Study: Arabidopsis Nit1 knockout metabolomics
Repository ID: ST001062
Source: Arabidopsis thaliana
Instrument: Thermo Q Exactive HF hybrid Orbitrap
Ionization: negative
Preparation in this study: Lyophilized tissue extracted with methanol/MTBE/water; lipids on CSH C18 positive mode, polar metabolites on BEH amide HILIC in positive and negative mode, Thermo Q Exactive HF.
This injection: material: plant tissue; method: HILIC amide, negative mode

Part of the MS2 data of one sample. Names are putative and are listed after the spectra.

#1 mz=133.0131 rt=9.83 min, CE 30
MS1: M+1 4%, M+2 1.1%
+ [≤ 10 %]: m/z 72.9917 [C2HO3- (C2H4O2 lost)], 89.0232 [C3H5O3- (CO2 lost)]
++ [10–30 %]: m/z 133.0132 [C4H5O5- precursor]
+++ [> 30 %]: m/z 71.0126 [C3H3O2- (CH2O3 lost)], 115.0026 [C4H3O4- (H2O lost)]
#2 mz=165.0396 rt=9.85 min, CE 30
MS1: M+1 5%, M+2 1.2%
+ [≤ 10 %]: m/z 59.0125 [C2H3O2-], 71.0125 [C3H3O2- (C2H6O4 lost)], 101.0233 [C4H5O3- (CH2O2 + H2O lost)], 129.0182 [C5H5O4- (2 H2O lost)]
++ [10–30 %]: m/z 99.0076 [C4H3O3- (CH6O3 lost)], 147.0289 [C5H7O5- (H2O lost)]
+++ [> 30 %]: m/z 75.0075 [C2H3O3- (C3H6O3 lost)], 87.0075 [C3H3O3- (C2H6O3 lost)], 105.0182 [C3H5O4- (C2H4O2 lost)], 165.0397 [C5H9O6- precursor]
#3 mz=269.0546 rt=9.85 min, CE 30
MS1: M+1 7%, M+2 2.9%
+ [≤ 10 %]: m/z 140.0105 [C2H7NO4P-], 251.0445
++ [10–30 %]: m/z 96.9684 [H2O4P-], 269.0546 [C7H14N2O7P- precursor]
+++ [> 30 %]: m/z 78.9578 [O3P-]
#4 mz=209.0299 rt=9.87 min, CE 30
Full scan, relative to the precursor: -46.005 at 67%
+ [≤ 10 %]: m/z 59.0124 [C2H3O2-], 100.9876 [C3HO4-], 139.0944
++ [10–30 %]: m/z 75.0078 [C2H3O3-], 87.0073 [C3H3O3-], 129.0180 [C5H5O4- (CH4O4 lost)]
+++ [> 30 %]: m/z 85.0282 [C4H5O2-], 209.0302 [C6H9O8- precursor]
#5 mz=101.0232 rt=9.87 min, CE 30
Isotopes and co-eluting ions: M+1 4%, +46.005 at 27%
++ [10–30 %]: m/z 71.0127 [C3H3O2- (CH2O lost)]
+++ [> 30 %]: m/z 59.0126 [C2H3O2- (C2H2O lost)], 73.0282 [C3H5O2- (CO lost)], 101.0231 [C4H5O3- precursor]
#6 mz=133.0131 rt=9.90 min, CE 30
+ [≤ 10 %]: m/z 72.9919 [C2HO3- (C2H4O2 lost)]
++ [10–30 %]: m/z 133.0131 [C4H5O5- precursor]
+++ [> 30 %]: m/z 71.0126 [C3H3O2- (CH2O3 lost)], 115.0027 [C4H3O4- (H2O lost)]
#7 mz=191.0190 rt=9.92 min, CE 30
+ [≤ 10 %]: m/z 117.0182, 129.0183 [C5H5O4- (CH2O3 lost)], 154.9976, 176.0108
++ [10–30 %]: m/z 85.0282 [C4H5O2-], 87.0076 [C3H3O3-], 102.9475, 173.0086 [C6H5O6- (H2O lost)], 191.0188 [C6H7O7- precursor]
+++ [> 30 %]: m/z 111.0077 [C5H3O3- (CH4O4 lost)]
#8 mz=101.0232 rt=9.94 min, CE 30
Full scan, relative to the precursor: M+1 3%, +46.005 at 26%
++ [10–30 %]: m/z 71.0127 [C3H3O2- (CH2O lost)]
+++ [> 30 %]: m/z 59.0125 [C2H3O2- (C2H2O lost)], 73.0282 [C3H5O2- (CO lost)], 101.0233 [C4H5O3- precursor]

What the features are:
1 (133.0131): The ion is C4H5O5-.
2 (165.0396): The ion is C5H9O6-.
3 (269.0546): Ion C7H14N2O7P-, likely [M-H]- of C7H15N2O7P; structure open. Likely class: Carboxylic acids and derivatives.
Candidates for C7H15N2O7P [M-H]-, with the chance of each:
- 0.18 NC(CCC(=O)NCCOP(=O)(O)O)C(=O)O (in silico)
- 0.82 none of these
4 (209.0299): The ion is C6H9O8-.
5 (101.0232): The ion is C4H5O3-.
6 (133.0131): The ion is C4H5O5-.
7 (191.0190): Citric acid, C6H8O7, [M-H]-, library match (level 2). SMILES O=C(O)C(O)(CC(=O)O)CC(=O)O
8 (101.0232): The ion is C4H5O3-.
